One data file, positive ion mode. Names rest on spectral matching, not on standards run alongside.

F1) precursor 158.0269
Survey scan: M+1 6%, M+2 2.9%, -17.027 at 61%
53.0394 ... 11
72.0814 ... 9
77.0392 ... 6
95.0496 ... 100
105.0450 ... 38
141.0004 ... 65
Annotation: [M+H]+ of Benzenesulfonamide (C6H7NO2S); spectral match. c1ccccc1S(=N)(=O)O. RT 1.3 min. CE 35.

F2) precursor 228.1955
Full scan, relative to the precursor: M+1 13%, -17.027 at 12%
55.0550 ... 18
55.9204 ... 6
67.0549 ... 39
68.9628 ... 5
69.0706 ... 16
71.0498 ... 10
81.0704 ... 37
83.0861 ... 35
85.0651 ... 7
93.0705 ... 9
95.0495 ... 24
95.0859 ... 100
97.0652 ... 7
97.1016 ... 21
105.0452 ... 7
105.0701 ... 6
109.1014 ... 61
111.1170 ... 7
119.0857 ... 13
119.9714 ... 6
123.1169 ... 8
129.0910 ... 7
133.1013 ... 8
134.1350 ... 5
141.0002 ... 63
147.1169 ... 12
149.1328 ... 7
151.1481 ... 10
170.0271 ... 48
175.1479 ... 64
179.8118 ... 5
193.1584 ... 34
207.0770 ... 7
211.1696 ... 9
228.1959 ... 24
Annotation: The ion is C13H26NO2+. Estimated probability 1.00. RT 1.3 min. CE 35.

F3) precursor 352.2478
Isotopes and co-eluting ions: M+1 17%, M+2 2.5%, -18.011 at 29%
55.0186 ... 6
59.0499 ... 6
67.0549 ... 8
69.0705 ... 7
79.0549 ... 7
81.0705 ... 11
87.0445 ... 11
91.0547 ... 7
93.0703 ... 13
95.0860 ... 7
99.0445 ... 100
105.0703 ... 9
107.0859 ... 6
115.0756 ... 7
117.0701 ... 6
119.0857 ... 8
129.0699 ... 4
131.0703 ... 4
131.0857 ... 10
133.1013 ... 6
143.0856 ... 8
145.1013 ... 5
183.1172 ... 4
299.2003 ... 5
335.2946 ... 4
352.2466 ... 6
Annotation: The ion is C20H34NO4+. Estimated probability 1.00. RT 1.4 min. CE 35.

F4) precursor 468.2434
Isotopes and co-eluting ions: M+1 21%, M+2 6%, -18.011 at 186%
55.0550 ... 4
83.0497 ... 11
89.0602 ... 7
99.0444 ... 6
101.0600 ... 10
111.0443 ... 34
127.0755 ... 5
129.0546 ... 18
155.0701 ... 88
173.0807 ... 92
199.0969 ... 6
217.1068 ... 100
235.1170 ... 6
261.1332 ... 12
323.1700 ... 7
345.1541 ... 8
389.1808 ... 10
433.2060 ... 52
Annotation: C20H38NO11+; most likely C20H34O11 as [M+NH4]+. No structure assigned. Estimated probability 0.96. RT 1.4 min. CE 35.
Chance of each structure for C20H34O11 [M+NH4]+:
O=C(O)CCCCC(=O)OCCOCCOCCOCCOC(=O)CCCCC(=O)O 0.07
O=C(CCCCC(=O)OCCOCCOC(=O)CCCCC(=O)OCCO)OCCO (in silico) 0.05
not listed 0.88

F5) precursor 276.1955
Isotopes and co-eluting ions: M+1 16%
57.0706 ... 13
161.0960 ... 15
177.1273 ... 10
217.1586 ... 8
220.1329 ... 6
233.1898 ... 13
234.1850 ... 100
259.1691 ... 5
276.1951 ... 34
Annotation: The ion is C17H26NO2+. Estimated probability 0.93. RT 1.4 min. CE 35.
Chance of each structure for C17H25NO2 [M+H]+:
CC(C)(C)c1cc(C2CC(=O)N2)cc(C(C)(C)C)c1O (in silico) 0.10
3-(3,5-ditert-butyl-2-hydroxyphenyl)prop-2-enamide, CC(C)(C)c1cc(C=CC(N)=O)c(O)c(C(C)(C)C)c1 0.03
not listed 0.87

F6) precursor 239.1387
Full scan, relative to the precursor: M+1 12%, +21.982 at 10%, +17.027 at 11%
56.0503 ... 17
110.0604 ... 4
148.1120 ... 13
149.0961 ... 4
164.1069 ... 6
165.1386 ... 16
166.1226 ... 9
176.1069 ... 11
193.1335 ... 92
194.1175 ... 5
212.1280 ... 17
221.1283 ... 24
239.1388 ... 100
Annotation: The ion is C12H19N2O3+. Class: Carboxylic acids and derivatives. Estimated probability 0.98. RT 1.4 min. CE 35.

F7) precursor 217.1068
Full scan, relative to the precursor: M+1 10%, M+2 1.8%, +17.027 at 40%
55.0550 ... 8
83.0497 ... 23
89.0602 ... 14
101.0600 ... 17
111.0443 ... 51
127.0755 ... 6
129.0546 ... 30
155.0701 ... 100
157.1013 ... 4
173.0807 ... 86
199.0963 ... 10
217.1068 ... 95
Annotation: The ion is C10H17O5+. Estimated probability 0.99. RT 1.5 min. CE 35.

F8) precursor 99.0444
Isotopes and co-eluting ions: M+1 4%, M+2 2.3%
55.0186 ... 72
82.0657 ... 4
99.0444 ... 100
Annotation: The ion is C5H7O2+. May be an in-source fragment. Estimated probability 0.97. RT 1.5 min. CE 35.

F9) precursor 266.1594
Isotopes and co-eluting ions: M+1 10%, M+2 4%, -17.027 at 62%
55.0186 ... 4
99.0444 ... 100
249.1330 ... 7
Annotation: The ion is C11H24NO6+. Estimated probability 0.99. RT 1.5 min. CE 35.

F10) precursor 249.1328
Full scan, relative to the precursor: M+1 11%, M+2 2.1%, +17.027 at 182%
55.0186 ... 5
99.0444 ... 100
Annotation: The ion is C11H21O6+. Estimated probability 0.99. RT 1.5 min. CE 35.
Chance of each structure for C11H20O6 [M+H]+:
2-[2-[2-(2-hydroxyethoxy)ethoxy]ethoxy]ethyl prop-2-enoate, C=CC(=O)OCCOCCOCCOCCO 0.23
O=C1CCOCCOCCOCCOCCO1 (in silico) 0.04
not listed 0.73

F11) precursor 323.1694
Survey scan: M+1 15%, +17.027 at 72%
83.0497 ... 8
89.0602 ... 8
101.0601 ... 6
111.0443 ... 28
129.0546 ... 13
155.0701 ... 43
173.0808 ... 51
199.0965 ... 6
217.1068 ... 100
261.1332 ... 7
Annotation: The ion is C14H27O8+. Estimated probability 0.98. RT 1.6 min. CE 35.

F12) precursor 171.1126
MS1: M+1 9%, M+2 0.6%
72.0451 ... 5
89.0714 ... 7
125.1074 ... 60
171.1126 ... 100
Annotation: C8H15N2O2+; most likely C8H14N2O2 as [M+H]+. No structure assigned. Class: Carboxylic acids and derivatives. Estimated probability 0.85. RT 1.6 min. CE 35.

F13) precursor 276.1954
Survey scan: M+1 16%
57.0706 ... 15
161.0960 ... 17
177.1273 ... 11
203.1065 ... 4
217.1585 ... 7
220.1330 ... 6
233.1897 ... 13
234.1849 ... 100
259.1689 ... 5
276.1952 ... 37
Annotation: The ion is C17H26NO2+. Estimated probability 0.93. RT 1.6 min. CE 35.
Chance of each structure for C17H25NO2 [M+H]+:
CC(C)(C)c1cc(C2CC(=O)N2)cc(C(C)(C)C)c1O (in silico) 0.10
3-(3,5-ditert-butyl-2-hydroxyphenyl)prop-2-enamide, CC(C)(C)c1cc(C=CC(N)=O)c(O)c(C(C)(C)C)c1 0.03
not listed 0.87

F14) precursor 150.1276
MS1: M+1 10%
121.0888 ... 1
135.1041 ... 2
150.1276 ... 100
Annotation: The ion is C10H16N+. Estimated probability 1.00. RT 1.6 min. CE 35.

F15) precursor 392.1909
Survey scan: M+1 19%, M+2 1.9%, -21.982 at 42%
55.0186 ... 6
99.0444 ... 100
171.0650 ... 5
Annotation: C17H30NO9+; most likely C17H26O9 as [M+NH4]+. No structure assigned. Estimated probability 0.95. RT 1.6 min. CE 35.
Chance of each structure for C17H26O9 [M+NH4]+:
C=CC(=O)OCCOCCOCCOCCOC(=O)CCOC(=O)C=C (in silico) 0.17
not listed 0.83

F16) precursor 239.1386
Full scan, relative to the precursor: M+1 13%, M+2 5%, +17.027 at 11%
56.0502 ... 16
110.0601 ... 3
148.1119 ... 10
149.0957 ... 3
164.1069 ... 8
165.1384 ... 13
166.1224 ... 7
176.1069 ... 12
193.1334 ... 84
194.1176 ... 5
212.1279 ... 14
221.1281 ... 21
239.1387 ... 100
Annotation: The ion is C12H19N2O3+. Estimated probability 0.98. RT 1.6 min. CE 35.

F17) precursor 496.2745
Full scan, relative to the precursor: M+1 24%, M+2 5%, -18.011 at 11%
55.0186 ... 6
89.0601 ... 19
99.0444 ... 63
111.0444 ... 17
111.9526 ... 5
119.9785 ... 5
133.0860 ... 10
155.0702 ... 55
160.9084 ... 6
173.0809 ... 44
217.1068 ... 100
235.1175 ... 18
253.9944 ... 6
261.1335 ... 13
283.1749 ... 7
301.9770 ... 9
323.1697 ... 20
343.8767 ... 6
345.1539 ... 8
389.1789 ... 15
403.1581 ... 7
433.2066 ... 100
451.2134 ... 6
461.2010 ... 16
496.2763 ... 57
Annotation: Tentative composition C22H42NO11+. Estimated probability 0.53. RT 1.7 min. CE 35.

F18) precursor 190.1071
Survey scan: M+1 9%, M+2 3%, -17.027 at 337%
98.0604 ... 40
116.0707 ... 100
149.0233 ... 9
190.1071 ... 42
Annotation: The ion is C8H16NO4+. Class: Carboxylic acids and derivatives. Estimated probability 1.00. RT 1.7 min. CE 35.

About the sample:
Instrument: Q Exactive
Study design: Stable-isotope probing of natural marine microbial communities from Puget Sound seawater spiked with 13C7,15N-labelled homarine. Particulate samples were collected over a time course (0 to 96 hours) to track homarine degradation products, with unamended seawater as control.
Sample metadata: method: HILIC positive mode DDA; run type: pooled QC; chromatography: HILIC; SeQuant ZIC- pHILIC (150 x 2.1mm,5um); material: Marine particulate matter
Title: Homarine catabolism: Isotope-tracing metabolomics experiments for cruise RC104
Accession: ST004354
